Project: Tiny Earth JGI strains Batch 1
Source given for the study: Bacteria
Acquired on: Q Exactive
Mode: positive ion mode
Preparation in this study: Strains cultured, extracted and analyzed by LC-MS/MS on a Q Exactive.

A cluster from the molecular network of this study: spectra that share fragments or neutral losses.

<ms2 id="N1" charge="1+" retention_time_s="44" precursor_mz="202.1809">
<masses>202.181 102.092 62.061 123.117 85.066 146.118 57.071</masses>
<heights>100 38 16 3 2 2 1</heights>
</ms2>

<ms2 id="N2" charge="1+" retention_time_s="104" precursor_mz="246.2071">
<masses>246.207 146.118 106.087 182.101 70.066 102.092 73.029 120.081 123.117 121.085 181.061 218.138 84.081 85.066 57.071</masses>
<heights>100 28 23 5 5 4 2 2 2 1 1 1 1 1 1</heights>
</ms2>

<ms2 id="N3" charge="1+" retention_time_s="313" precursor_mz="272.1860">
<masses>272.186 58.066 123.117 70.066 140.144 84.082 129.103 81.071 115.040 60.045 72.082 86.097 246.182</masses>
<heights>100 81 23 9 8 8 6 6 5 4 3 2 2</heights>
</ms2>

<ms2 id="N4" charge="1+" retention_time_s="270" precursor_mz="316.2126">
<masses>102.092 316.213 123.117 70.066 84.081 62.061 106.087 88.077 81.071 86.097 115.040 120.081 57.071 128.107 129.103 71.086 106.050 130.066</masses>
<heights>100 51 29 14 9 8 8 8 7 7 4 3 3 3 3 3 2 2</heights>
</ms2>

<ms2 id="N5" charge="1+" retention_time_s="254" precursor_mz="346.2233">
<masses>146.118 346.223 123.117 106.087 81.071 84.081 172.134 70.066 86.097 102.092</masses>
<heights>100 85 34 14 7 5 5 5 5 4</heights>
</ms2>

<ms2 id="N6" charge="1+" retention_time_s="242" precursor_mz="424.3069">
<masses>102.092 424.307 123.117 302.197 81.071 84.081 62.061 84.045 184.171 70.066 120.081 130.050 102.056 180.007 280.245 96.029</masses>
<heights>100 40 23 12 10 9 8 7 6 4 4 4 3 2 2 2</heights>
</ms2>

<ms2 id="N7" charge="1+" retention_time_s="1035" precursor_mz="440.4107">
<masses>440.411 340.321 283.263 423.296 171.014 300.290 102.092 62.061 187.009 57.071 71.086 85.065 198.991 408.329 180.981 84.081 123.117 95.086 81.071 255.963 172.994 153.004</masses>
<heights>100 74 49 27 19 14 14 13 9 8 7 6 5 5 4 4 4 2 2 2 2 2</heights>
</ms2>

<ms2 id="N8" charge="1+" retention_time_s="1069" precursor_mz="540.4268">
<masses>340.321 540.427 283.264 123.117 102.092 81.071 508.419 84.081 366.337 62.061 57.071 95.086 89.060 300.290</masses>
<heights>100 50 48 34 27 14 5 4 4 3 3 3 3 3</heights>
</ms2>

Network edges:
N2 = N1 +C2H4O (44.026)
N4 = N1 +C5H6O3 (114.032)
N5 = N2 +C4H4O3 (100.016)
N4 = N3 +C2H4O (44.027)
N6 = N4 +C8H12 (108.094)
N8 = N5 +C14H26 (194.204)
N8 = N7 +C4H4O3 (100.016)

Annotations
N1: Putatively 4-Hydroxy-1-(2-hydroxyethyl)-2,2,6,6-tetramethylpiperidine (C11H23NO2, [M+H]+): CC1(C)CC(O)CC(C)(C)N1CCO
N2: Fragments: 146.118 C7H16NO2+, 106.087 C4H12NO2+, 102.092 C5H12NO+, 70.066 C4H8N+. Likely formula C13H27NO3 ([M+H]+, ion C13H28NO3+). Estimated probability 0.96.
N4: Likely formula C16H29NO5 ([M+H]+, ion C16H30NO5+). Class: Fatty Acyls.
N5: Ion formula probably C17H32NO6+.
N3: Peaks explained: 140.144 C9H18N+, 123.117 C9H15+, 84.082 C5H10N+, 81.071 C6H9+, 70.066 C4H8N+, 58.066 C3H8N+. Likely formula C14H25NO4 ([M+H]+, ion C14H26NO4+). Class: Fatty Acyls. Estimated probability 0.96.
N6: Composition C24H42NO5+; not identified further.
N8: Fragments: 340.321 C21H42NO2+, 283.264 C18H35O2+, 123.117 C9H15+. Composition C31H58NO6+; not identified further. Class: Fatty Acyls. Estimated probability 0.99.
N7: Likely formula C27H53NO3 ([M+H]+, ion C27H54NO3+).
